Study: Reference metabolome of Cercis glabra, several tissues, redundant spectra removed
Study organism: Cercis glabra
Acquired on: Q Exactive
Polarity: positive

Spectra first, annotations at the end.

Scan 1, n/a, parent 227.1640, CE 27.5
[69.070, 0.101] [C5H9+ (C8H14O3 lost)] [71.050, 0.148] [C4H7O+ (C9H16O2 lost)] [79.055, 0.087] [C6H7+ (C7H16O3 lost)] [81.071, 0.146] [C6H9+ (C7H14O3 lost)] [93.070, 0.164] [C7H9+ (C6H14O3 lost)]
[95.049, 1.000] [C6H7O+ (C7H16O2 lost)] [95.086, 0.092] [C7H11+ (C6H12O3 lost)] [97.065, 0.279] [C6H9O+ (C7H14O2 lost)] [99.044, 0.183] [C5H7O2+ (C8H16O lost)] [99.081, 0.134] [C6H11O+ (C7H12O2 lost)]
[105.070, 0.175] [C8H9+ (C5H14O3 lost)] [107.086, 0.154] [C8H11+ (C5H12O3 lost)] [109.065, 0.316] [C7H9O+ (C6H14O2 lost)] [115.075, 0.248] [C6H11O2+ (C7H12O lost)] [121.101, 0.165] [C9H13+ (C4H10O3 lost)]
[131.085, 0.088] [C10H11+ (C3H12O3 lost)] [133.101, 0.317] [C10H13+ (C3H10O3 lost)] [147.117, 0.101] [C11H15+ (C2H8O3 lost)] [153.091, 0.171] [C9H13O2+ (C4H10O lost)] [173.132, 0.100] [C13H17+ (3 H2O lost)]
[209.153, 0.103] [C13H21O2+ (H2O lost)] [227.164, 0.113] [precursor]
Scan 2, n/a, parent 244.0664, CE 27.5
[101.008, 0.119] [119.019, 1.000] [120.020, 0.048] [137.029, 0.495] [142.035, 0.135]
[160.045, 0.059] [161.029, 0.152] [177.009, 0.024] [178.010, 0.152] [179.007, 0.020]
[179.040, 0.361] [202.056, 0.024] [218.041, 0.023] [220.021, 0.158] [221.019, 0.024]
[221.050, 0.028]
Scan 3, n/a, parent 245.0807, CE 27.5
[55.055, 0.068] [C4H7+ (C10H6O4 lost)] [72.938, 0.105] [81.070, 0.102] [C6H9+ (C8H4O4 lost)] [91.055, 0.079] [C7H7+ (C7H6O4 lost)] [93.070, 0.077] [C7H9+ (C7H4O4 lost)]
[95.086, 0.064] [105.070, 0.040] [C8H9+ (C6H4O4 lost)] [107.086, 0.067] [120.979, 0.042] [138.989, 0.062]
[144.057, 0.107] [C10H8O+•] [157.065, 0.086] [C11H9O+ (C3H4O3 lost)] [158.072, 0.040] [159.044, 0.063] [C10H7O2+ (C4H6O2 lost)] [159.080, 0.108] [C11H11O+ (C3H2O3 lost)]
[174.067, 0.361] [C11H10O2+•] [182.023, 0.080] [187.075, 0.041] [C12H11O2+ (C2H2O2 lost)] [189.091, 0.073] [C12H13O2+ (C2O2 lost)] [201.054, 0.092] [C12H9O3+ (C2H4O lost)]
[217.086, 1.000] [C13H13O3+ (CO lost)] [245.080, 0.671] [precursor]
Scan 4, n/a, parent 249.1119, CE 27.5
[91.055, 0.137] [C7H7+ (C7H10O4 lost)] [105.070, 0.080] [C8H9+ (C6H8O4 lost)] [115.054, 0.109] [C9H7+ (C5H10O4 lost)] [116.062, 0.076] [C9H8+•] [128.062, 0.175] [C10H8+•]
[129.070, 0.398] [C10H9+ (C4H8O4 lost)] [131.085, 0.281] [C10H11+ (C4H6O4 lost)] [141.070, 0.196] [C11H9+ (C3H8O4 lost)] [142.078, 0.096] [C11H10+•] [144.057, 0.184] [C10H8O+•]
[145.065, 0.114] [C10H9O+ (C4H8O3 lost)] [157.064, 0.187] [C11H9O+ (C3H8O3 lost)] [159.080, 0.441] [C11H11O+ (C3H6O3 lost)] [161.096, 0.089] [C11H13O+ (C3H4O3 lost)] [170.072, 0.170] [C12H10O+•]
[171.080, 0.091] [C12H11O+ (C2H6O3 lost)] [187.075, 0.221] [C12H11O2+ (C2H6O2 lost)] [189.054, 0.080] [C11H9O3+ (C3H8O lost)] [189.090, 0.082] [C12H13O2+ (C2H4O2 lost)] [203.070, 0.134] [C12H11O3+ (C2H6O lost)]
[204.078, 0.194] [C12H12O3+•] [249.112, 1.000] [precursor]
Scan 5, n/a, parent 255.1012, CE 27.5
[79.055, 0.058] [C6H7+ (C10H8O3 lost)] [91.054, 0.047] [C7H7+ (C9H8O3 lost)] [95.049, 0.037] [103.054, 0.108] [C8H7+ (C8H8O3 lost)] [105.070, 0.164] [C8H9+ (C8H6O3 lost)]
[107.049, 0.733] [C7H7O+ (C9H8O2 lost)] [121.065, 0.058] [C8H9O+ (C8H6O2 lost)] [123.044, 0.074] [C7H7O2+ (C9H8O lost)] [131.049, 1.000] [C9H7O+ (C7H8O2 lost)] [133.064, 0.140] [C9H9O+ (C7H6O2 lost)]
[137.059, 0.167] [C8H9O2+ (C8H6O lost)] [149.060, 0.070] [C9H9O2+ (C7H6O lost)] [161.059, 0.315] [C10H9O2+ (C6H6O lost)] [195.080, 0.117] [C14H11O+ (C2H4O2 lost)] [197.059, 0.041] [C13H9O2+ (C3H6O lost)]
[212.083, 0.070] [223.075, 0.096] [C15H11O2+ (CH4O lost)] [224.083, 0.096] [227.106, 0.078] [239.070, 0.048] [C15H11O3+ (CH4 lost)]
[240.077, 0.088] [255.101, 0.630] [precursor]
Scan 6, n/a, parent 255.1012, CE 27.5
[69.070, 0.053] [C5H9+ (C11H6O3 lost)] [79.055, 0.055] [C6H7+ (C10H8O3 lost)] [91.054, 0.050] [C7H7+ (C9H8O3 lost)] [95.049, 0.052] [C6H7O+ (C10H8O2 lost)] [103.054, 0.075] [C8H7+ (C8H8O3 lost)]
[105.070, 0.176] [C8H9+ (C8H6O3 lost)] [107.049, 0.490] [C7H7O+ (C9H8O2 lost)] [121.065, 0.057] [C8H9O+ (C8H6O2 lost)] [123.044, 0.073] [C7H7O2+ (C9H8O lost)] [131.049, 1.000] [C9H7O+ (C7H8O2 lost)]
[133.064, 0.111] [C9H9O+ (C7H6O2 lost)] [137.059, 0.144] [C8H9O2+ (C8H6O lost)] [149.059, 0.064] [C9H9O2+ (C7H6O lost)] [161.059, 0.278] [C10H9O2+ (C6H6O lost)] [195.080, 0.100] [C14H11O+ (C2H4O2 lost)]
[212.083, 0.057] [223.075, 0.063] [C15H11O2+ (CH4O lost)] [224.083, 0.080] [227.106, 0.081] [239.070, 0.068] [C15H11O3+ (CH4 lost)]
[240.078, 0.092] [255.101, 0.606] [precursor]
Scan 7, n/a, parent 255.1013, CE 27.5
[107.049, 1.000] [C7H7O+ (C9H8O2 lost)] [121.065, 0.051] [C8H9O+ (C8H6O2 lost)] [149.060, 0.072] [C9H9O2+ (C7H6O lost)]
Scan 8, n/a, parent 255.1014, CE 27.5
[79.055, 0.077] [C6H7+ (C10H8O3 lost)] [81.070, 0.060] [C6H9+ (C10H6O3 lost)] [91.054, 0.059] [C7H7+ (C9H8O3 lost)] [95.086, 0.061] [103.054, 0.123] [C8H7+ (C8H8O3 lost)]
[105.070, 0.208] [C8H9+ (C8H6O3 lost)] [107.049, 0.538] [C7H7O+ (C9H8O2 lost)] [121.065, 0.062] [C8H9O+ (C8H6O2 lost)] [123.044, 0.084] [C7H7O2+ (C9H8O lost)] [131.049, 1.000] [C9H7O+ (C7H8O2 lost)]
[133.065, 0.149] [C9H9O+ (C7H6O2 lost)] [137.060, 0.189] [C8H9O2+ (C8H6O lost)] [149.060, 0.083] [C9H9O2+ (C7H6O lost)] [161.059, 0.293] [C10H9O2+ (C6H6O lost)] [195.080, 0.120]
[212.083, 0.073] [223.075, 0.072] [C15H11O2+ (CH4O lost)] [224.083, 0.094] [227.106, 0.080] [C15H15O2+ (CO lost)] [239.069, 0.062] [C15H11O3+ (CH4 lost)]
[240.077, 0.105] [C15H12O3+•] [255.101, 0.625] [precursor]
Scan 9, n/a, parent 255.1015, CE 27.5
[55.055, 0.033] [C4H7+] [69.070, 0.037] [C5H9+ (C11H6O3 lost)] [81.070, 0.099] [C6H9+ (C10H6O3 lost)] [83.086, 0.031] [91.054, 0.088] [C7H7+ (C9H8O3 lost)]
[93.070, 0.089] [C7H9+ (C9H6O3 lost)] [95.086, 0.044] [105.070, 0.094] [C8H9+ (C8H6O3 lost)] [107.049, 0.287] [C7H7O+ (C9H8O2 lost)] [107.086, 0.030] [C8H11+ (C8H4O3 lost)]
[115.054, 0.027] [C9H7+ (C7H8O3 lost)] [123.044, 0.104] [C7H7O2+ (C9H8O lost)] [123.116, 0.028] [131.049, 0.033] [C9H7O+ (C7H8O2 lost)] [133.101, 0.038]
[145.064, 0.032] [C10H9O+ (C6H6O2 lost)] [147.044, 0.081] [C9H7O2+ (C7H8O lost)] [182.153, 0.033] [197.060, 0.184] [C13H9O2+ (C3H6O lost)] [209.096, 0.040] [C15H13O+ (CH2O2 lost)]
[237.092, 0.030] [C16H13O2+ (H2O lost)] [255.101, 1.000] [precursor]
Scan 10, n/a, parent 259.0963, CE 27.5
[79.055, 0.037] [85.011, 0.031] [97.065, 0.038] [107.049, 1.000] [C7H7O+ (C8H8O3 lost)] [153.054, 0.064] [C8H9O3+ (C7H6O lost)]
Scan 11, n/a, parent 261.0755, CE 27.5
[91.054, 0.064] [C7H7+ (C7H6O5 lost)] [93.070, 0.043] [C7H9+ (C7H4O5 lost)] [95.086, 0.049] [105.070, 0.069] [C8H9+ (C6H4O5 lost)] [119.085, 0.054]
[121.065, 0.056] [C8H9O+ (C6H4O4 lost)] [135.044, 0.085] [C8H7O2+ (C6H6O3 lost)] [145.065, 0.043] [C10H9O+ (C4H4O4 lost)] [145.101, 0.045] [C11H13+ (C3O5 lost)] [147.044, 0.239] [C9H7O2+ (C5H6O3 lost)]
[151.039, 0.067] [C8H7O3+ (C6H6O2 lost)] [162.067, 0.409] [C10H10O2+•] [165.054, 0.142] [C9H9O3+ (C5H4O2 lost)] [173.060, 0.062] [C11H9O2+ (C3H4O3 lost)] [175.039, 0.043] [C10H7O3+ (C4H6O2 lost)]
[175.075, 0.049] [C11H11O2+ (C3H2O3 lost)] [190.062, 0.245] [C11H10O3+•] [203.034, 0.043] [C11H7O4+ (C3H6O lost)] [205.085, 0.093] [C12H13O3+ (C2O2 lost)] [218.057, 0.328] [C12H10O4+•]
[246.052, 0.253] [C13H10O5+•] [261.075, 1.000] [precursor]
Scan 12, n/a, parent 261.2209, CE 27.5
[55.055, 0.176] [C4H7+] [67.055, 0.505] [C5H7+ (C13H22O lost)] [79.055, 0.787] [C6H7+ (C12H22O lost)] [81.070, 0.743] [C6H9+ (C12H20O lost)] [91.055, 0.437] [C7H7+ (C11H22O lost)]
[93.070, 0.948] [C7H9+ (C11H20O lost)] [95.086, 0.577] [C7H11+ (C11H18O lost)] [105.070, 0.277] [C8H9+ (C10H20O lost)] [107.086, 0.677] [C8H11+ (C10H18O lost)] [109.101, 0.265] [C8H13+ (C10H16O lost)]
[119.086, 0.278] [C9H11+ (C9H18O lost)] [121.101, 0.544] [C9H13+ (C9H16O lost)] [131.085, 0.184] [C10H11+ (C8H18O lost)] [133.101, 0.239] [C10H13+ (C8H16O lost)] [135.117, 0.367] [C10H15+ (C8H14O lost)]
[145.101, 0.253] [C11H13+ (C7H16O lost)] [147.117, 0.191] [C11H15+ (C7H14O lost)] [149.132, 0.312] [C11H17+ (C7H12O lost)] [161.133, 0.179] [C12H17+ (C6H12O lost)] [163.148, 0.360] [C12H19+ (C6H10O lost)]
[243.210, 0.387] [C18H27+ (H2O lost)] [261.221, 1.000] [precursor]
Scan 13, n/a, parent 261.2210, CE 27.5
[55.055, 0.163] [C4H7+] [67.055, 0.503] [C5H7+ (C13H22O lost)] [69.071, 0.208] [C5H9+ (C13H20O lost)] [79.055, 0.661] [C6H7+ (C12H22O lost)] [81.070, 0.653] [C6H9+ (C12H20O lost)]
[91.055, 0.350] [C7H7+ (C11H22O lost)] [93.070, 0.955] [C7H9+ (C11H20O lost)] [95.086, 0.464] [C7H11+ (C11H18O lost)] [105.070, 0.222] [C8H9+ (C10H20O lost)] [107.086, 0.588] [C8H11+ (C10H18O lost)]
[119.085, 0.235] [C9H11+ (C9H18O lost)] [121.101, 0.469] [C9H13+ (C9H16O lost)] [131.085, 0.219] [C10H11+ (C8H18O lost)] [133.101, 0.149] [C10H13+ (C8H16O lost)] [135.117, 0.350] [C10H15+ (C8H14O lost)]
[145.101, 0.230] [C11H13+ (C7H16O lost)] [147.117, 0.151] [C11H15+ (C7H14O lost)] [149.132, 0.284] [C11H17+ (C7H12O lost)] [161.133, 0.163] [C12H17+ (C6H12O lost)] [163.148, 0.220] [C12H19+ (C6H10O lost)]
[243.210, 0.361] [C18H27+ (H2O lost)] [261.221, 1.000] [precursor]
Scan 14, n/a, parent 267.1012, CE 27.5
[91.055, 0.121] [C7H7+ (C10H8O3 lost)] [107.049, 0.499] [C7H7O+ (C10H8O2 lost)] [111.044, 0.162] [C6H7O2+ (C11H8O lost)] [115.054, 0.133] [C9H7+ (C8H8O3 lost)] [121.028, 0.787] [C7H5O2+ (C10H10O lost)]
[121.065, 0.429] [C8H9O+ (C9H6O2 lost)] [131.049, 0.985] [C9H7O+ (C8H8O2 lost)] [133.065, 0.122] [C9H9O+ (C8H6O2 lost)] [144.057, 0.129] [C10H8O+•] [145.065, 0.546] [C10H9O+ (C7H6O2 lost)]
[178.077, 0.126] [C14H10+•] [179.085, 0.148] [C14H11+ (C3H4O3 lost)] [181.064, 0.135] [C13H9O+ (C4H6O2 lost)] [196.088, 0.114] [C14H12O+•] [206.072, 0.163] [C15H10O+•]
[207.080, 0.216] [C15H11O+ (C2H4O2 lost)] [218.072, 0.130] [C16H10O+•] [224.083, 0.259] [C15H12O2+•] [234.067, 0.169] [C16H10O2+•] [239.106, 0.508] [C16H15O2+ (CO lost)]
[252.077, 0.117] [C16H12O3+•] [267.101, 1.000] [precursor]
Scan 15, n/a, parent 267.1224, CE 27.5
[91.055, 0.115] [C7H7+ (C7H12O5 lost)] [115.054, 0.079] [C9H7+ (C5H12O5 lost)] [117.070, 0.055] [C9H9+ (C5H10O5 lost)] [128.062, 0.130] [C10H8+•] [129.070, 0.322] [C10H9+ (C4H10O5 lost)]
[131.085, 0.264] [C10H11+ (C4H8O5 lost)] [133.065, 0.061] [C9H9O+ (C5H10O4 lost)] [141.070, 0.136] [C11H9+ (C3H10O5 lost)] [142.078, 0.051] [144.057, 0.154] [C10H8O+•]
[145.065, 0.090] [C10H9O+ (C4H10O4 lost)] [157.065, 0.126] [C11H9O+ (C3H10O4 lost)] [159.080, 0.382] [C11H11O+ (C3H8O4 lost)] [161.096, 0.096] [C11H13O+ (C3H6O4 lost)] [170.072, 0.107] [C12H10O+•]
[171.080, 0.070] [C12H11O+ (C2H8O4 lost)] [187.075, 0.232] [C12H11O2+ (C2H8O3 lost)] [189.091, 0.087] [C12H13O2+ (C2H6O3 lost)] [203.070, 0.096] [C12H11O3+ (C2H8O2 lost)] [204.078, 0.158] [C12H12O3+•]
[231.101, 0.074] [C14H15O3+ (2 H2O lost)] [249.112, 1.000] [C14H17O4+ (H2O lost)]
Scan 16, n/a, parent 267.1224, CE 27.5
[57.071, 0.183] [C4H9+] [71.086, 0.104] [C5H11+ (C9H8O5 lost)] [91.054, 0.124] [C7H7+ (C7H12O5 lost)] [105.070, 0.080] [C8H9+ (C6H10O5 lost)] [115.054, 0.094] [C9H7+ (C5H12O5 lost)]
[128.062, 0.135] [C10H8+•] [129.070, 0.254] [C10H9+ (C4H10O5 lost)] [131.086, 0.324] [C10H11+ (C4H8O5 lost)] [141.070, 0.140] [C11H9+ (C3H10O5 lost)] [143.085, 0.081] [C11H11+ (C3H8O5 lost)]
[144.057, 0.121] [C10H8O+•] [145.064, 0.115] [C10H9O+ (C4H10O4 lost)] [157.064, 0.128] [C11H9O+ (C3H10O4 lost)] [159.080, 0.379] [C11H11O+ (C3H8O4 lost)] [170.073, 0.105] [C12H10O+•]
[171.080, 0.123] [C12H11O+ (C2H8O4 lost)] [187.075, 0.226] [C12H11O2+ (C2H8O3 lost)] [189.091, 0.124] [C12H13O2+ (C2H6O3 lost)] [203.070, 0.107] [C12H11O3+ (C2H8O2 lost)] [204.078, 0.196] [C12H12O3+•]
[231.101, 0.112] [C14H15O3+ (2 H2O lost)] [249.112, 1.000] [C14H17O4+ (H2O lost)]
Scan 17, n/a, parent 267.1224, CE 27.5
[91.055, 0.095] [C7H7+ (C7H12O5 lost)] [105.070, 0.064] [C8H9+ (C6H10O5 lost)] [115.055, 0.057] [C9H7+ (C5H12O5 lost)] [128.062, 0.123] [C10H8+•] [129.070, 0.295] [C10H9+ (C4H10O5 lost)]
[131.085, 0.243] [C10H11+ (C4H8O5 lost)] [141.070, 0.121] [C11H9+ (C3H10O5 lost)] [142.078, 0.053] [144.057, 0.134] [C10H8O+•] [145.065, 0.092] [C10H9O+ (C4H10O4 lost)]
[157.065, 0.138] [C11H9O+ (C3H10O4 lost)] [159.080, 0.393] [C11H11O+ (C3H8O4 lost)] [161.096, 0.083] [C11H13O+ (C3H6O4 lost)] [170.072, 0.115] [C12H10O+•] [171.080, 0.088] [C12H11O+ (C2H8O4 lost)]
[173.060, 0.060] [C11H9O2+ (C3H10O3 lost)] [187.075, 0.226] [C12H11O2+ (C2H8O3 lost)] [189.091, 0.085] [C12H13O2+ (C2H6O3 lost)] [203.070, 0.088] [C12H11O3+ (C2H8O2 lost)] [204.078, 0.157] [C12H12O3+•]
[231.101, 0.079] [C14H15O3+ (2 H2O lost)] [249.112, 1.000] [C14H17O4+ (H2O lost)]
Scan 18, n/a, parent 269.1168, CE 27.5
[79.055, 0.037] [91.055, 0.049] [C7H7+ (C10H10O3 lost)] [103.054, 0.046] [C8H7+ (C9H10O3 lost)] [105.070, 0.125] [C8H9+ (C9H8O3 lost)] [107.049, 1.000] [C7H7O+ (C10H10O2 lost)]
[121.065, 0.115] [C8H9O+ (C9H8O2 lost)] [131.049, 0.608] [C9H7O+ (C8H10O2 lost)] [133.065, 0.082] [C9H9O+ (C8H8O2 lost)] [135.080, 0.047] [C9H11O+ (C8H6O2 lost)] [137.060, 0.058] [C8H9O2+ (C9H8O lost)]
[145.065, 0.080] [C10H9O+ (C7H8O2 lost)] [151.075, 0.066] [C9H11O2+ (C8H6O lost)] [163.075, 0.136] [C10H11O2+ (C7H6O lost)] [175.075, 0.151] [C11H11O2+ (C6H6O lost)] [211.075, 0.060] [C14H11O2+ (C3H6O lost)]
[223.075, 0.089] [C15H11O2+ (C2H6O lost)] [237.091, 0.041] [C16H13O2+ (CH4O lost)] [238.098, 0.109] [C16H14O2+•] [239.070, 0.091] [C15H11O3+ (C2H6 lost)] [253.084, 0.037]
[254.093, 0.073] [269.117, 0.471] [precursor]
Scan 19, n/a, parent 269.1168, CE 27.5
[91.054, 0.064] [C7H7+ (C10H10O3 lost)] [103.054, 0.076] [C8H7+ (C9H10O3 lost)] [105.070, 0.182] [C8H9+ (C9H8O3 lost)] [107.049, 0.339] [C7H7O+ (C10H10O2 lost)] [121.065, 0.138] [C8H9O+ (C9H8O2 lost)]
[131.049, 1.000] [C9H7O+ (C8H10O2 lost)] [133.065, 0.126] [C9H9O+ (C8H8O2 lost)] [137.059, 0.064] [C8H9O2+ (C9H8O lost)] [145.065, 0.106] [C10H9O+ (C7H8O2 lost)] [151.075, 0.093] [C9H11O2+ (C8H6O lost)]
[163.074, 0.066] [175.075, 0.208] [C11H11O2+ (C6H6O lost)] [194.072, 0.054] [195.079, 0.034] [211.074, 0.072]
[223.075, 0.143] [C15H11O2+ (C2H6O lost)] [237.090, 0.053] [C16H13O2+ (CH4O lost)] [238.098, 0.144] [C16H14O2+•] [239.070, 0.102] [C15H11O3+ (C2H6 lost)] [253.086, 0.062] [C16H13O3+ (CH4 lost)]
[254.093, 0.104] [C16H14O3+•] [269.117, 0.606] [precursor]
Scan 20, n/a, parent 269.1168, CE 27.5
[105.070, 0.020] [107.049, 1.000] [C7H7O+ (C10H10O2 lost)] [121.065, 0.030] [131.049, 0.033] [135.080, 0.054] [C9H11O+ (C8H6O2 lost)]
[163.075, 0.110] [C10H11O2+ (C7H6O lost)] [269.117, 0.050] [precursor]
Scan 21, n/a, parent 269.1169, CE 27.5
[67.055, 0.090] [C5H7+] [79.055, 0.102] [C6H7+ (C11H10O3 lost)] [81.070, 0.118] [C6H9+ (C11H8O3 lost)] [91.055, 0.123] [C7H7+ (C10H10O3 lost)] [93.070, 0.089] [C7H9+ (C10H8O3 lost)]
[103.054, 0.087] [C8H7+ (C9H10O3 lost)] [105.070, 0.253] [C8H9+ (C9H8O3 lost)] [107.049, 0.346] [C7H7O+ (C10H10O2 lost)] [121.065, 0.165] [C8H9O+ (C9H8O2 lost)] [131.049, 1.000] [C9H7O+ (C8H10O2 lost)]
[133.065, 0.116] [C9H9O+ (C8H8O2 lost)] [137.060, 0.072] [C8H9O2+ (C9H8O lost)] [145.065, 0.116] [C10H9O+ (C7H8O2 lost)] [151.075, 0.137] [C9H11O2+ (C8H6O lost)] [163.075, 0.089] [C10H11O2+ (C7H6O lost)]
[175.075, 0.184] [C11H11O2+ (C6H6O lost)] [223.075, 0.174] [C15H11O2+ (C2H6O lost)] [238.099, 0.187] [C16H14O2+•] [239.070, 0.123] [C15H11O3+ (C2H6 lost)] [253.084, 0.077]
[254.093, 0.113] [C16H14O3+•] [269.117, 0.627] [precursor]
Scan 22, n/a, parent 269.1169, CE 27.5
[91.054, 0.043] [C7H7+ (C10H10O3 lost)] [103.054, 0.098] [C8H7+ (C9H10O3 lost)] [105.070, 0.187] [C8H9+ (C9H8O3 lost)] [107.049, 0.367] [C7H7O+ (C10H10O2 lost)] [121.065, 0.132] [C8H9O+ (C9H8O2 lost)]
[131.049, 1.000] [C9H7O+ (C8H10O2 lost)] [133.065, 0.115] [C9H9O+ (C8H8O2 lost)] [137.060, 0.040] [C8H9O2+ (C9H8O lost)] [139.075, 0.036] [145.065, 0.084] [C10H9O+ (C7H8O2 lost)]
[151.075, 0.131] [C9H11O2+ (C8H6O lost)] [163.075, 0.081] [C10H11O2+ (C7H6O lost)] [175.075, 0.205] [C11H11O2+ (C6H6O lost)] [194.072, 0.077] [211.075, 0.075] [C14H11O2+ (C3H6O lost)]
[223.075, 0.171] [C15H11O2+ (C2H6O lost)] [237.090, 0.075] [238.099, 0.179] [C16H14O2+•] [239.070, 0.041] [C15H11O3+ (C2H6 lost)] [253.086, 0.035]
[254.092, 0.108] [269.117, 0.662] [precursor]
Scan 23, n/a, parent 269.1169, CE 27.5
[67.055, 0.020] [79.055, 0.037] [81.071, 0.027] [105.070, 0.055] [C8H9+ (C9H8O3 lost)] [107.049, 1.000] [C7H7O+ (C10H10O2 lost)]
[131.049, 0.055] [C9H7O+ (C8H10O2 lost)] [133.065, 0.070] [C9H9O+ (C8H8O2 lost)] [137.060, 0.113] [C8H9O2+ (C9H8O lost)] [163.075, 0.044] [C10H11O2+ (C7H6O lost)] [269.117, 0.042] [precursor]
Scan 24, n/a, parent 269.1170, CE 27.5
[91.055, 0.069] [C7H7+ (C10H10O3 lost)] [103.054, 0.111] [C8H7+ (C9H10O3 lost)] [105.070, 0.226] [C8H9+ (C9H8O3 lost)] [107.049, 0.367] [C7H7O+ (C10H10O2 lost)] [121.065, 0.164] [C8H9O+ (C9H8O2 lost)]
[131.049, 1.000] [C9H7O+ (C8H10O2 lost)] [133.064, 0.135] [C9H9O+ (C8H8O2 lost)] [137.059, 0.097] [C8H9O2+ (C9H8O lost)] [145.065, 0.094] [C10H9O+ (C7H8O2 lost)] [151.075, 0.168] [C9H11O2+ (C8H6O lost)]
[163.075, 0.074] [C10H11O2+ (C7H6O lost)] [175.075, 0.233] [C11H11O2+ (C6H6O lost)] [194.072, 0.073] [195.080, 0.056] [C14H11O+ (C3H6O2 lost)] [211.075, 0.103] [C14H11O2+ (C3H6O lost)]
[223.075, 0.203] [C15H11O2+ (C2H6O lost)] [237.091, 0.074] [C16H13O2+ (CH4O lost)] [238.099, 0.188] [C16H14O2+•] [239.070, 0.103] [C15H11O3+ (C2H6 lost)] [253.084, 0.087]
[254.093, 0.158] [C16H14O3+•] [269.117, 0.772] [precursor]
Scan 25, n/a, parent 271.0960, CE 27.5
[91.055, 0.123] [C7H7+ (C9H8O4 lost)] [103.054, 0.081] [C8H7+ (C8H8O4 lost)] [107.049, 0.083] [C7H7O+ (C9H8O3 lost)] [119.049, 0.071] [C8H7O+ (C8H8O3 lost)] [121.065, 0.062] [C8H9O+ (C8H6O3 lost)]
[123.044, 0.321] [C7H7O2+ (C9H8O2 lost)] [131.049, 0.133] [C9H7O+ (C7H8O3 lost)] [137.060, 0.146] [C8H9O2+ (C8H6O2 lost)] [147.044, 1.000] [C9H7O2+ (C7H8O2 lost)] [149.060, 0.079] [C9H9O2+ (C7H6O2 lost)]
[161.059, 0.311] [C10H9O2+ (C6H6O2 lost)] [165.069, 0.086] [C13H9+ (C3H6O4 lost)] [182.073, 0.049] [197.095, 0.034] [210.067, 0.101] [C14H10O2+•]
[211.075, 0.052] [C14H11O2+ (C2H4O2 lost)] [225.090, 0.139] [C15H13O2+ (CH2O2 lost)] [239.069, 0.040] [243.101, 0.039] [253.085, 0.146] [C16H13O3+ (H2O lost)]
[256.072, 0.042] [271.096, 0.398] [precursor]

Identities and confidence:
1 (227.1640): C13H23O3+; most likely C13H22O3 as [M+H]+. No structure assigned.
2 (244.0664): Unknown.
3 (245.0807): Composition C14H13O4+; not identified further.
4 (249.1119): Composition C14H17O4+; not identified further.
5 (255.1012): Composition C16H15O3+; not identified further.
6 (255.1012): Composition C16H15O3+; not identified further.
7 (255.1013): Composition C16H15O3+; not identified further.
8 (255.1014): Composition C16H15O3+; not identified further.
9 (255.1015): Composition C16H15O3+; not identified further.
10 (259.0963): Composition C15H15O4+; not identified further.
11 (261.0755): Composition C14H13O5+; not identified further.
12 (261.2209): Composition C18H29O+; not identified further.
13 (261.2210): Composition C18H29O+; not identified further.
14 (267.1012): Composition C17H15O3+; not identified further.
15 (267.1224): C14H19O5+; most likely C14H18O5 as [M+H]+. No structure assigned.
16 (267.1224): C14H19O5+; most likely C14H18O5 as [M+H]+. No structure assigned.
17 (267.1224): C14H19O5+; most likely C14H18O5 as [M+H]+. No structure assigned.
18 (269.1168): Composition C17H17O3+; not identified further.
19 (269.1168): Composition C17H17O3+; not identified further.
20 (269.1168): Composition C17H17O3+; not identified further.
21 (269.1169): Composition C17H17O3+; not identified further.
22 (269.1169): Composition C17H17O3+; not identified further.
23 (269.1169): Composition C17H17O3+; not identified further.
24 (269.1170): Composition C17H17O3+; not identified further.
25 (271.0960): Composition C16H15O4+; not identified further.
